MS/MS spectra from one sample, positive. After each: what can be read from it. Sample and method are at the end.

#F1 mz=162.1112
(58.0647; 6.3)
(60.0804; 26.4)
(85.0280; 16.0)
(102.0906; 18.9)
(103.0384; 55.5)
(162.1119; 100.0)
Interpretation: Ion formula C7H16NO3+; adduct and structure open. RT 0.4 min.
Peak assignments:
- 58.0647: C3H8N+
- 60.0804: C3H10N+
- 85.0280: C4H5O2+ (loss of C3H11NO)
- 102.0906: C5H12NO+ (loss of C2H4O2)
- 103.0384: C4H7O3+ (loss of C3H9N)
- 162.1119: C7H16NO3+ (precursor)

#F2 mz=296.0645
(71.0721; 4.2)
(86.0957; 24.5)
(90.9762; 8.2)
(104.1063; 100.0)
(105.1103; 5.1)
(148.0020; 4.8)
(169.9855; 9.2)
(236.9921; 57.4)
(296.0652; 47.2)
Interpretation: Glycero-3-phosphocholine, C[N+](C)(C)CCOP(=O)([O-])OCC(O)CO; C8H20NO6P, [M+K]+. No standard was run. RT 0.4 min.
Structure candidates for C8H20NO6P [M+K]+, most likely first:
- Glycero-3-phosphocholine, C[N+](C)(C)CCOP(=O)([O-])OCC(O)CO: 92%
- not listed: 8%
Peak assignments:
- 86.0957: C5H12N+
- 104.1063: C5H14NO+ choline
- 236.9921: C5H11KO6P+ (loss of C3H9N)
- 296.0652: C8H20KNO6P+ (precursor)

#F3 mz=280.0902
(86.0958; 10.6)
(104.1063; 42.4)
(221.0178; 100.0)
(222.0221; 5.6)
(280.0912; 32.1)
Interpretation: Glycero-3-phosphocholine, C[N+](C)(C)CCOP(=O)([O-])OCC(O)CO; C8H20NO6P, [M+Na]+. No standard was run. RT 0.4 min.
Structure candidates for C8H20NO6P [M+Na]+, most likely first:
- Glycero-3-phosphocholine, C[N+](C)(C)CCOP(=O)([O-])OCC(O)CO: 98%
- not listed: 2%
Peak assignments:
- 86.0958: C5H12N+
- 104.1063: C5H14NO+ choline
- 221.0178: C5H11NaO6P+ (loss of C3H9N)
- 280.0912: C8H20NNaO6P+ (precursor)

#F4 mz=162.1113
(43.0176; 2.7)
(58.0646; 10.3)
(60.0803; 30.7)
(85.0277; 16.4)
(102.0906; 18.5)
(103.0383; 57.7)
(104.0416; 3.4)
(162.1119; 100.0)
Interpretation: Ion formula C7H16NO3+; adduct and structure open. Class: Organonitrogen compounds. RT 0.4 min.
Peak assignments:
- 43.0176: C2H3O+
- 58.0646: C3H8N+
- 60.0803: C3H10N+
- 85.0277: C4H5O2+ (loss of C3H11NO)
- 102.0906: C5H12NO+ (loss of C2H4O2)
- 103.0383: C4H7O3+ (loss of C3H9N)
- 162.1119: C7H16NO3+ (precursor)

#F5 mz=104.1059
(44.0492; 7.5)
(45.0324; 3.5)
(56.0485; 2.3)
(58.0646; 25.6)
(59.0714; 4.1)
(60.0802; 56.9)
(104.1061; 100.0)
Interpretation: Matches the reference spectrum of Choline. Formula C5H14NO, ion [M]+, structure C[N+](C)(C)CCO. Possibly an in-source product of F2. RT 0.4 min.
Peak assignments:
- 44.0492: C2H6N+ (loss of C3H8O)
- 45.0324: C2H5O+ (loss of C3H9N)
- 56.0485: C3H6N+ (loss of C2H8O)
- 58.0646: C3H8N+ dimethyliminium
- 60.0802: C3H10N+ protonated trimethylamine
- 104.1061: C5H14NO+ (precursor)

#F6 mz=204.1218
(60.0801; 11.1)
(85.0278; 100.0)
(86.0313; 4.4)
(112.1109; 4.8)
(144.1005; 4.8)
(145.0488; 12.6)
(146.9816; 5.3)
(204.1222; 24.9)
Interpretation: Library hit: Acetylcarnitine; C9H18NO4; [M]+; CC(=O)OC(CC(=O)O)C[N+](C)(C)C. In shorthand, CAR 2:0. RT 0.6 min.
Peak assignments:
- 60.0801: C3H10N+ protonated trimethylamine
- 85.0278: C4H5O2+ acylcarnitine marker
- 144.1005: C7H14NO2+ (loss of C2H4O2)
- 145.0488: C6H9O4+ (loss of C3H9N)
- 204.1222: C9H18NO4+ (precursor)

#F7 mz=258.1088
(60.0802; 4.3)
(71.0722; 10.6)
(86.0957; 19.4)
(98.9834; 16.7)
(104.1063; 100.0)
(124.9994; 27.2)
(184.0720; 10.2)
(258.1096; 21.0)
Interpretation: C8H21NO6P, seen as [M]+. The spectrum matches Glycero-3-phosphocholine, C[N+](C)(C)CCOP(=O)(O)OCC(O)CO (MSI level 2). RT 0.6 min.
Peak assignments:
- 60.0802: C3H10N+
- 86.0957: C5H12N+
- 98.9834: H4O4P+
- 104.1063: C5H14NO+
- 124.9994: C2H6O4P+
- 184.0720: C5H15NO4P+ (loss of C3H6O2)
- 258.1096: C8H21NO6P+ (precursor)

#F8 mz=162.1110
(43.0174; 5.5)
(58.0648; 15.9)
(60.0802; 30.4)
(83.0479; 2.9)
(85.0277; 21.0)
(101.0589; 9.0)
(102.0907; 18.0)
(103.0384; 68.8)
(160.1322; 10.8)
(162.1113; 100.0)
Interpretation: Ion formula C7H16NO3+; adduct and structure open. RT 0.6 min.
Peak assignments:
- 43.0174: C2H3O+
- 58.0648: C3H8N+
- 60.0802: C3H10N+
- 83.0479: C5H7O+ (loss of C2H9NO2)
- 85.0277: C4H5O2+ (loss of C3H11NO)
- 101.0589: C5H9O2+ (loss of C2H7NO)
- 102.0907: C5H12NO+ (loss of C2H4O2)
- 103.0384: C4H7O3+ (loss of C3H9N)
- 162.1113: C7H16NO3+ (precursor)

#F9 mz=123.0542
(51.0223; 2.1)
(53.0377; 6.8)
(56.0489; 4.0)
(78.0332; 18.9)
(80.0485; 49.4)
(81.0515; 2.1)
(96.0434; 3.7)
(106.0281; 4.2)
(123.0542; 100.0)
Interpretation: Neutral formula C6H6N2O ([M+H]+); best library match Nicotinamide, SMILES NC(=O)c1cccnc1. RT 0.6 min.
Peak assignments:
- 51.0223: C4H3+ (loss of C2H4N2O)
- 53.0377: C4H5+ (loss of C2H2N2O)
- 78.0332: C5H4N+ (loss of CH3NO)
- 80.0485: C5H6N+ (loss of HNCO)
- 96.0434: C5H6NO+ (loss of HCN)
- 106.0281: C6H4NO+ (loss of NH3)
- 123.0542: C6H7N2O+ (precursor)

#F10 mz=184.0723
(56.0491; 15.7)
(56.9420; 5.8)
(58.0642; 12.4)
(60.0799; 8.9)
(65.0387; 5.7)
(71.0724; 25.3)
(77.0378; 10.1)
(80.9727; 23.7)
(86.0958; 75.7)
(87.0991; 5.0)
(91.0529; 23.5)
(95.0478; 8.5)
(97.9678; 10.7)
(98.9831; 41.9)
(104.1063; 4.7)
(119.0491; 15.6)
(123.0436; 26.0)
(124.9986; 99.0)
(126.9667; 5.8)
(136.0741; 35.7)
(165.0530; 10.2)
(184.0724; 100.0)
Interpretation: Phosphocholine, C[N+](C)(C)CCOP(=O)([O-])O; C5H15NO4P, [M]+. No standard was run. RT 0.7 min.
Structure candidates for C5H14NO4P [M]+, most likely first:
- Phosphocholine, C[N+](C)(C)CCOP(=O)([O-])O: 94%
- not listed: 6%
Peak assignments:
- 56.0491: C3H6N+
- 58.0642: C3H8N+ dimethyliminium
- 60.0799: C3H10N+ protonated trimethylamine
- 65.0387: C5H5+
- 80.9727: H2O3P+
- 86.0958: C5H12N+ (loss of H3PO4)
- 98.9831: H4O4P+ (loss of C5H11N)
- 104.1063: C5H14NO+ choline
- 124.9986: C2H6O4P+ (loss of C3H9N)
- 184.0724: C5H15NO4P+ (precursor)

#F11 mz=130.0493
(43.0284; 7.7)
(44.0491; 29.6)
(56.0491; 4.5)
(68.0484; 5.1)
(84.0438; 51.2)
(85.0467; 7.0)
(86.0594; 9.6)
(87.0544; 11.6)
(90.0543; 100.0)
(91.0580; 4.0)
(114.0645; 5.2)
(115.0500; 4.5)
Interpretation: Ion formula probably C5H8NO3+. RT 0.7 min.
Peak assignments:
- 44.0491: C2H6N+ (loss of C3H2O3)
- 56.0491: C3H6N+ (loss of C2H2O3)
- 68.0484: C4H6N+ (loss of CH2O3)
- 84.0438: C4H6NO+ (loss of CH2O2)
- 86.0594: C4H8NO+ (loss of CO2)

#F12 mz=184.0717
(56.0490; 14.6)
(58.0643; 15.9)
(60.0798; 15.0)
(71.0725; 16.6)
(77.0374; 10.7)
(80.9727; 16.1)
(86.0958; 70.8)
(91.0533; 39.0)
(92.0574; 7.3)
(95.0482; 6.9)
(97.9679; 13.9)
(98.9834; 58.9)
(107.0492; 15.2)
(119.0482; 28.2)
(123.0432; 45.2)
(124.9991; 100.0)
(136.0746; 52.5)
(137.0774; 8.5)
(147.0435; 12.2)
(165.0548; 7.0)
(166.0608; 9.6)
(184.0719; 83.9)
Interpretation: Phosphocholine, C[N+](C)(C)CCOP(=O)([O-])O; C5H15NO4P, [M]+. No standard was run. RT 0.8 min.
Structure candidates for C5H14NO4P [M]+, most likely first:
- Phosphocholine, C[N+](C)(C)CCOP(=O)([O-])O: 93%
- not listed: 7%
Peak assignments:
- 56.0490: C3H6N+
- 58.0643: C3H8N+ dimethyliminium
- 60.0798: C3H10N+ protonated trimethylamine
- 80.9727: H2O3P+
- 86.0958: C5H12N+ (loss of H3PO4)
- 98.9834: H4O4P+ (loss of C5H11N)
- 124.9991: C2H6O4P+ (loss of C3H9N)
- 166.0608: C5H13NO3P+ (loss of H2O)
- 184.0719: C5H15NO4P+ (precursor)

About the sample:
Organism: Mus musculus
Instrument: impact II
Method: reversed-phase C18, positive mode, Impact II QTOF
Material: lung
Project: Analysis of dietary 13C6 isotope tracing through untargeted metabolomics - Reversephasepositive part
Tags: Kidney
